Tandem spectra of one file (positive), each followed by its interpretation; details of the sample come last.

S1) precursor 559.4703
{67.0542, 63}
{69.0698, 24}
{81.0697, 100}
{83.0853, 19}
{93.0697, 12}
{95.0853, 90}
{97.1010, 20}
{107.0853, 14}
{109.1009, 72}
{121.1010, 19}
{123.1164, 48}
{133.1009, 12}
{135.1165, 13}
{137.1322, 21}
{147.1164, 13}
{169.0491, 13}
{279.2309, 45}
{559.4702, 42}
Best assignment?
Best ion formula, uncertain: C36H63O4+. Retention time: 624 s.
Assigned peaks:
- 559.4702 = C36H63O4+ precursor
- 279.2309 = C18H31O2+
- 169.0491 = C8H9O4+
- 147.1164 = C11H15+
- 137.1322 = C10H17+
- 135.1165 = C10H15+
- 133.1009 = C10H13+
- 123.1164 = C9H15+
- 121.1010 = C9H13+
- 109.1009 = C8H13+
- 107.0853 = C8H11+
- 97.1010 = C7H13+
- 95.0853 = C7H11+
- 93.0697 = C7H9+
- 83.0853 = C6H11+
- 81.0697 = C6H9+
- 69.0698 = C5H9+
- 67.0542 = C5H7+

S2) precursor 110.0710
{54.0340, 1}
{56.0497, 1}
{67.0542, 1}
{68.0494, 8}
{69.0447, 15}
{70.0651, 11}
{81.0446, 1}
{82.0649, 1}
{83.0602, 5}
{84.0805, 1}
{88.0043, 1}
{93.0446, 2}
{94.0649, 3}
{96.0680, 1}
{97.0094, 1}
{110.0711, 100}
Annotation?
Ion formula C5H8N3+; adduct and structure open. Retention time: 624 s.
Assigned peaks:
- 110.0711 = C5H8N3+ precursor
- 93.0446 = C5H5N2+
- 83.0602 = C4H7N2+
- 81.0446 = C4H5N2+
- 70.0651 = C4H8N+
- 69.0447 = C3H5N2+
- 68.0494 = C4H6N+
- 56.0497 = C3H6N+
- 54.0340 = C3H4N+

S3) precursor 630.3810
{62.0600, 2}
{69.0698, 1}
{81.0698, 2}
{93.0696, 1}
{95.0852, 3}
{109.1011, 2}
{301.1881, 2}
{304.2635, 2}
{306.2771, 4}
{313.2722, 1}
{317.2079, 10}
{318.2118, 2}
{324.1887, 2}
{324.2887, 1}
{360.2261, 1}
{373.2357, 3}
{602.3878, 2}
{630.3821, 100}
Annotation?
Likely formula C31H53N5O7 ([M+Na]+, ion C31H53N5NaO7+). Retention time: 625 s.
Assigned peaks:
- 630.3821 = C31H53N5NaO7+ precursor
- 602.3878 = C30H53N5NaO6+
- 324.2887 = C20H38NO2+
- 324.1887 = C14H27N3NaO4+
- 317.2079 = C18H30NaO3+
- 313.2722 = C19H37O3+
- 304.2635 = C20H34NO+
- 301.1881 = C16H26N2NaO2+
- 109.1011 = C8H13+
- 95.0852 = C7H11+
- 93.0696 = C7H9+
- 81.0698 = C6H9+
- 69.0698 = C5H9+
- 62.0600 = C2H8NO+

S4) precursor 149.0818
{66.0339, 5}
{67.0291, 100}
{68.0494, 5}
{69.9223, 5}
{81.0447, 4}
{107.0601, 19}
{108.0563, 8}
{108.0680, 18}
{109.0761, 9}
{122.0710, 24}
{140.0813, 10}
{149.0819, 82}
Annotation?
Ion formula C7H9N4+; adduct and structure open. Retention time: 625 s.
Assigned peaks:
- 149.0819 = C7H9N4+ precursor
- 122.0710 = C6H8N3+
- 109.0761 = C6H9N2+
- 108.0680 = C6H8N2+•
- 108.0563 = C5H6N3+
- 107.0601 = C6H7N2+
- 81.0447 = C4H5N2+
- 68.0494 = C4H6N+
- 67.0291 = C3H3N2+
- 66.0339 = C4H4N+

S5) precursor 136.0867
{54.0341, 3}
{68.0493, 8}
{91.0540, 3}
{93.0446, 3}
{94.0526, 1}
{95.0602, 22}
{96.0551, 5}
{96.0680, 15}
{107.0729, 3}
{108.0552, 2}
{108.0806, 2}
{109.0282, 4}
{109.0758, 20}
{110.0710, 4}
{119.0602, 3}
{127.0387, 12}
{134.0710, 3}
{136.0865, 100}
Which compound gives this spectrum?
Ion formula C7H10N3+; adduct and structure open. Retention time: 624 s.
Assigned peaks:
- 136.0865 = C7H10N3+ precursor
- 119.0602 = C7H7N2+
- 110.0710 = C5H8N3+
- 109.0758 = C6H9N2+
- 108.0552 = C5H6N3+
- 96.0551 = C4H6N3+
- 95.0602 = C5H7N2+
- 93.0446 = C5H5N2+
- 68.0493 = C4H6N+
- 54.0341 = C3H4N+

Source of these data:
Mass spectrometer: Q Exactive
Study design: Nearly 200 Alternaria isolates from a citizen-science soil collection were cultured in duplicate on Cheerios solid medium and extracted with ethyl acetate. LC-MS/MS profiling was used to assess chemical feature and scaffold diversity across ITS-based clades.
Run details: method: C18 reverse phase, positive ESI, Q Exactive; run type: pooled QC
Project: Chemical and Genetic Fungal Diversity
Tags: LCMS, ALTERNARIA
MassIVE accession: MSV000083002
